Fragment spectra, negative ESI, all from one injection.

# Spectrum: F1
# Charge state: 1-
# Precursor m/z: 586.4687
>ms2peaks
m/z:227.2013 | relInt:100 | annotation:C14H27O2-
m/z:199.1695 | relInt:96 | annotation:C12H23O2-
m/z:255.2332 | relInt:10 | annotation:C16H31O2-
m/z:484.4573 | relInt:7
m/z:537.4106 | relInt:6
m/z:470.0755 | relInt:6
m/z:253.1129 | relInt:6
m/z:58.0748 | relInt:6
Annotation: Ion formula C33H64NO7-; adduct and structure open. tR 11.2 min. Collision energy 21.5.

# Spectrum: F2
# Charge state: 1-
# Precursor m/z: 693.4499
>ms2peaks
m/z:279.2327 | relInt:100 | annotation:C18H31O2-
m/z:415.2257 | relInt:91 | annotation:C21H36O6P-
m/z:277.2173 | relInt:83 | annotation:C18H29O2-
m/z:413.2095 | relInt:80 | annotation:C21H34O6P-
m/z:693.4500 | relInt:78 | annotation:C39H66O8P- precursor
m/z:152.9946 | relInt:73
m/z:433.2377 | relInt:29
m/z:431.2197 | relInt:25 | annotation:C21H36O7P-
m/z:78.9574 | relInt:24
m/z:219.0798 | relInt:9 | annotation:C9H16O4P-
m/z:96.9680 | relInt:8
m/z:77.0517 | relInt:7
m/z:522.4424 | relInt:7
m/z:598.4005 | relInt:7
Annotation: Fragments are those of a phosphatidic acid. Mass fits PA 18:2_18:3, C39H67O8P, as [M-H]-. Double-bond positions are not determined. tR 11.2 min. Collision energy 21.5.

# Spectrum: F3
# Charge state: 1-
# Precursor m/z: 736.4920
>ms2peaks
m/z:279.2327 | relInt:100 | annotation:C18H31O2-
m/z:277.2171 | relInt:71 | annotation:C18H29O2-
m/z:736.4956 | relInt:46 | annotation:C41H71NO8P- precursor
m/z:474.2618 | relInt:9 | annotation:C23H41NO7P-
m/z:587.5002 | relInt:5
m/z:413.0294 | relInt:5
m/z:306.8881 | relInt:4
m/z:197.0822 | relInt:4
m/z:277.7571 | relInt:4
Annotation: Ion C41H71NO8P-, likely [M-H]- of C41H72NO8P; structure open. Class: Glycerophospholipids. tR 11.2 min. Collision energy 21.5.

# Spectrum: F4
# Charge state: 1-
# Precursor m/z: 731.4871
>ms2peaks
m/z:731.4866 | relInt:100 | annotation:C39H72O10P- precursor
m/z:241.2169 | relInt:39 | annotation:C15H29O2-
m/z:279.2328 | relInt:24 | annotation:C18H31O2-
m/z:726.8818 | relInt:4
m/z:152.9937 | relInt:4
m/z:190.0712 | relInt:4
m/z:309.0723 | relInt:3
m/z:468.6668 | relInt:3
m/z:184.8314 | relInt:3
m/z:61.0911 | relInt:3
Annotation: Ion C39H72O10P-, likely [M-H]- of C39H73O10P; structure open. tR 11.2 min. Collision energy 21.5.

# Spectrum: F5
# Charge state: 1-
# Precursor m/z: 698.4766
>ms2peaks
m/z:277.2171 | relInt:100 | annotation:C18H29O2-
m/z:279.2328 | relInt:63 | annotation:C18H31O2-
m/z:698.4764 | relInt:59 | annotation:C38H69NO8P- precursor
m/z:241.2167 | relInt:41 | annotation:C15H29O2-
m/z:239.2012 | relInt:24 | annotation:C15H27O2-
m/z:263.2009 | relInt:9 | annotation:C17H27O2-
m/z:158.9743 | relInt:8
m/z:438.2630 | relInt:8 | annotation:C20H41NO7P-
m/z:436.2481 | relInt:7
m/z:140.0102 | relInt:4
m/z:626.2092 | relInt:3
m/z:669.9086 | relInt:3
m/z:480.7939 | relInt:3
m/z:156.9793 | relInt:3
Annotation: Level 3: PE 33:3 | C38H70NO8P | [M-H]-. tR 11.3 min. Collision energy 21.5.

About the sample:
Organism or sample type: Solanum lycopersicum
Instrument: Thermo Q Exactive Plus Orbitrap
Sample metadata: method: C30 reversed phase, negative mode; treatment: control (no waterlogging); extract: isopropanol/chloroform/methanol lipid extraction; strain: Moneymaker; material: roots; chromatography: Reversed phase; Thermo Accucore C30 (150 x 2.1mm,2.6um)
Data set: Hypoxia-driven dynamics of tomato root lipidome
